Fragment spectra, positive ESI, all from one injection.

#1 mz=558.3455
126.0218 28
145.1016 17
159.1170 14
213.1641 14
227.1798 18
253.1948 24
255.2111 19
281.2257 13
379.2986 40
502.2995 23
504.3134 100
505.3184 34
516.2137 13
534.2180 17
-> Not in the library, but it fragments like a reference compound (CC(CCC(O)C(C)C(=O)NCCS(=O)(=O)O)C1CCC2C3C(O)CC4CC(O)CCC4(C)C3CC(O)C12C) offset by -15.9949 = -O. So [M+H]+ of C29H51NO7S. The scaffold is a hypothesis. Observed at 5.5 min.

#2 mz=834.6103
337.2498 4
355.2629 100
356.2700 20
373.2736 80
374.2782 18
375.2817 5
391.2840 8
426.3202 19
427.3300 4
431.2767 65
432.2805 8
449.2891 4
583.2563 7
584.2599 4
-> Composition C48H84NO10+; not identified further. Class: Steroids and steroid derivatives. Observed at 5.6 min.

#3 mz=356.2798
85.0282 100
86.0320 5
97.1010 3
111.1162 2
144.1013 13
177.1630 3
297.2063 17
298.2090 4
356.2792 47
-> Lipid: CAR 13:1 (C20H37NO4, [M+H]+). Observed at 5.8 min.

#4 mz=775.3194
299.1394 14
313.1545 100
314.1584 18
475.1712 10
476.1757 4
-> C40H47N4O12+; most likely C40H46N4O12 as [M+H]+. No structure assigned. Class: Tetrapyrroles and derivatives. Observed at 5.9 min.

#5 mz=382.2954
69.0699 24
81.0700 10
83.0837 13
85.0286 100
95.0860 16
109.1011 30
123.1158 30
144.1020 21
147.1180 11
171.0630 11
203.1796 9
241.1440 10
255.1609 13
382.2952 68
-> Composition C22H40NO4+; not identified further. Observed at 5.9 min.

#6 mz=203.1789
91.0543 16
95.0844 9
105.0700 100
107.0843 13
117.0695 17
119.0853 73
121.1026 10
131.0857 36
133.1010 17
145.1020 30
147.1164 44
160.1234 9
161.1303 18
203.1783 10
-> Composition C15H23+; not identified further. Observed at 6.0 min.

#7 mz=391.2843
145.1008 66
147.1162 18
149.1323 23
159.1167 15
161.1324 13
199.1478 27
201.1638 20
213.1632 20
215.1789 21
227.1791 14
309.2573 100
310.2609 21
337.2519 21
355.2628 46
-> C24H38O4, seen as [M+H]+. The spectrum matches 12-Ketolithocholic acid, CC(CCC(=O)O)C1CCC2C3CCC4CC(O)CCC4(C)C3CC(=O)C12C (MSI level 2). (Lipids and lipid-like molecules > Steroids and steroid derivatives). Observed at 6.0 min.

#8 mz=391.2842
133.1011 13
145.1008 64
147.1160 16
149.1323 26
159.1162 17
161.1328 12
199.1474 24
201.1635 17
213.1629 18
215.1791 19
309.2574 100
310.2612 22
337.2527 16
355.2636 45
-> [M+H]+ of 12-Ketolithocholic acid (C24H38O4); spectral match. CC(CCC(=O)O)C1CCC2C3CCC4CC(O)CCC4(C)C3CC(=O)C12C. Belongs to Steroids and steroid derivatives. Observed at 6.1 min.

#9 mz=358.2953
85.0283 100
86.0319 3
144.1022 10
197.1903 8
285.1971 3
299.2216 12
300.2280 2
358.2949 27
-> [M+H]+ of CAR 13:0, C20H39NO4 (rule-based lipid annotation). Observed at 6.1 min.

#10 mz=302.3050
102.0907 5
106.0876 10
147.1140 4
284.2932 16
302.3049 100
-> Composition C18H40NO2+; not identified further. Observed at 6.2 min.

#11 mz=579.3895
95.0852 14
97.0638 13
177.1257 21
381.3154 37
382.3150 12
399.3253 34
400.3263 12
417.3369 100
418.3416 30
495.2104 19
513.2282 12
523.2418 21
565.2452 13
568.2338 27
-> Composition C33H55O8+; not identified further. Observed at 6.2 min.

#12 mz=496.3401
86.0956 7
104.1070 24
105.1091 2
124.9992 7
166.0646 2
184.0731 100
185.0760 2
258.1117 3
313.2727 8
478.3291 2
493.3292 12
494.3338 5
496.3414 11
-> [M+H]+ of LPC 16:0, C24H50NO7P (rule-based lipid annotation). Observed at 6.9 min.

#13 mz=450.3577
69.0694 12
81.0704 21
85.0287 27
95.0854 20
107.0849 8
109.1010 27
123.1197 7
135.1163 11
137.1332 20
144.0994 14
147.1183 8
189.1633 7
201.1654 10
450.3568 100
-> Composition C27H48NO4+; not identified further. Class: Prenol lipids. Observed at 6.9 min.

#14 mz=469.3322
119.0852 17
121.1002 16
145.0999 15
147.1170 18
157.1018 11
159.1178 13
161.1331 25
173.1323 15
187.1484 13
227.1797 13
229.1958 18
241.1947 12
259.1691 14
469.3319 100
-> Composition C30H45O4+; not identified further. Observed at 7.2 min.

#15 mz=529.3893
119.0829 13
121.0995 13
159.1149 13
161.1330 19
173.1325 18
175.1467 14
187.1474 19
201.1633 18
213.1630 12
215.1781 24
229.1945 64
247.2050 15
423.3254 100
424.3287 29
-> Composition C33H53O5+; not identified further. Observed at 7.3 min.

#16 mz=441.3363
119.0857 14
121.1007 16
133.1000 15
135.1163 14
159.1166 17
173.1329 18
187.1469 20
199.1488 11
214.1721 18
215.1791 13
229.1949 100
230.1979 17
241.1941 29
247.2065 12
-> Composition C29H45O3+; not identified further. Observed at 7.4 min.

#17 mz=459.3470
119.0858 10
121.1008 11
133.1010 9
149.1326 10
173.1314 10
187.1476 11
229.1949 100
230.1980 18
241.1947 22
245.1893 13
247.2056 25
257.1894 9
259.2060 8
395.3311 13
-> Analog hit: Trametenolic acid | CC(C)=CCCC(C(=O)O)C1CCC2(C)C3=C(CCC12C)C1(C)CCC(O)C(C)(C)C1CC3 | [M+H]+ | delta +1.9793 | +O -CH2. Likely C29H46O4, observed as [M+H]+. The formula is firmer than the structure. Observed at 7.4 min.

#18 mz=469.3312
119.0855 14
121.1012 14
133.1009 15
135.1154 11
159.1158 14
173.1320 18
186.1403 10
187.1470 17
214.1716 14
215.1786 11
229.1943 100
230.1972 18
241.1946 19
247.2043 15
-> Composition C30H45O4+; not identified further. Observed at 7.5 min.

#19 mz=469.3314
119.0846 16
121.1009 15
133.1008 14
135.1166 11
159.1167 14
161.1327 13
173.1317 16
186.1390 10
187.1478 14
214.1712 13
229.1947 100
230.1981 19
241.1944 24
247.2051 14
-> Composition C30H45O4+; not identified further. Observed at 7.5 min.

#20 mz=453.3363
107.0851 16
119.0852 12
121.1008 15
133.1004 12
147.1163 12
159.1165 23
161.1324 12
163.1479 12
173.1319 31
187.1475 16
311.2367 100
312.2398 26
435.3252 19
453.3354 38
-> Composition C30H45O3+; not identified further. Class: Prenol lipids. Observed at 7.5 min.

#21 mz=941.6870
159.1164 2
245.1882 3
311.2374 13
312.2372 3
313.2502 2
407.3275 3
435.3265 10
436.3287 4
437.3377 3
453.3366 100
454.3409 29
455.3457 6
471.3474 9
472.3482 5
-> Composition C60H93O8+; not identified further. Observed at 7.6 min.

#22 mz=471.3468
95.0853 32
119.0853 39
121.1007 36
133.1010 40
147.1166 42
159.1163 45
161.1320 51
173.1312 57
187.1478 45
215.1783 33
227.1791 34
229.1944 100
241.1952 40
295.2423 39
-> Composition C30H47O4+; not identified further. Observed at 8.0 min.

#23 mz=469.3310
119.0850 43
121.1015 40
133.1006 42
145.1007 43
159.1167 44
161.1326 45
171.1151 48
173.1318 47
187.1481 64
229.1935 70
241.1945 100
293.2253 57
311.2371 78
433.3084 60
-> Composition C30H45O4+; not identified further. Observed at 8.1 min.

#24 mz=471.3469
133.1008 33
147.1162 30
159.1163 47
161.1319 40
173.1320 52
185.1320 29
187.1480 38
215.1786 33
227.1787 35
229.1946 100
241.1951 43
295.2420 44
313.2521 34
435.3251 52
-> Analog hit: Trametenolic acid | CC(C)=CCCC(C(=O)O)C1CCC2(C)C3=C(CCC12C)C1(C)CCC(O)C(C)(C)C1CC3 | [M+H]+ | delta +13.9793 | +O -H2. So [M+H]+ of C30H46O4. Suggests CH2 oxidized to a carbonyl. The link is tentative. Observed at 8.2 min.

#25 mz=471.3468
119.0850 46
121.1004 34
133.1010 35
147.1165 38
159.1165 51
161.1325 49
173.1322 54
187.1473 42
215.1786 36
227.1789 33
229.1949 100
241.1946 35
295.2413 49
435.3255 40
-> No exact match. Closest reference: Trametenolic acid, CC(C)=CCCC(C(=O)O)C1CCC2(C)C3=C(CCC12C)C1(C)CCC(O)C(C)(C)C1CC3 ([M+H]+ 457.3676), shifted by +13.9793 (+O -H2). Formula C30H46O4, [M+H]+. The formula is firmer than the structure. Observed at 8.2 min.

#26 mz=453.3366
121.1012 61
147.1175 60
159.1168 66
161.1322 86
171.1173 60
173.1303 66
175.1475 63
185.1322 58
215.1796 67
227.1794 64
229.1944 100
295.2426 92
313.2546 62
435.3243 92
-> Composition C30H45O3+; not identified further. Observed at 8.2 min.

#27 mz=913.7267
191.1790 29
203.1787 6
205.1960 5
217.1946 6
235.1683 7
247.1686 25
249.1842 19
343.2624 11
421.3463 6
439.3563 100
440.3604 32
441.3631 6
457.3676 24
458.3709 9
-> Composition C60H97O6+; not identified further. Observed at 9.0 min.

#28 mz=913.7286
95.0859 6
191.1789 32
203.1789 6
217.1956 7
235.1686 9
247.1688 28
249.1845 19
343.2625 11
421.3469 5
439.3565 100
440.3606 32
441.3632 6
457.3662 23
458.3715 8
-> Composition C60H97O6+; not identified further. Observed at 9.0 min.

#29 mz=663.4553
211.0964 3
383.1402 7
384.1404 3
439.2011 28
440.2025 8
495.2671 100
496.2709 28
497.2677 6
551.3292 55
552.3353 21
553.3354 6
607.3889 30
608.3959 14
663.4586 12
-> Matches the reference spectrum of Tris(2,4-di-tert-butylphenyl)phosphate. Formula C42H63O4P, ion [M+H]+, structure CC(C)(C)c1ccc(OP(=O)(Oc2ccc(C(C)(C)C)cc2C(C)(C)C)Oc2ccc(C(C)(C)C)cc2C(C)(C)C)c(C(C)(C)C)c1. Compound class: Organic phosphoric acids and derivatives. Observed at 11.5 min.

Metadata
Species: Acinonyx jubatus
Instrument: maXis
Treatment: diet change to new meat diet
Time: Day 7
Method: C18 positive ESI maXis
Health: healthy
Material: feces
Project: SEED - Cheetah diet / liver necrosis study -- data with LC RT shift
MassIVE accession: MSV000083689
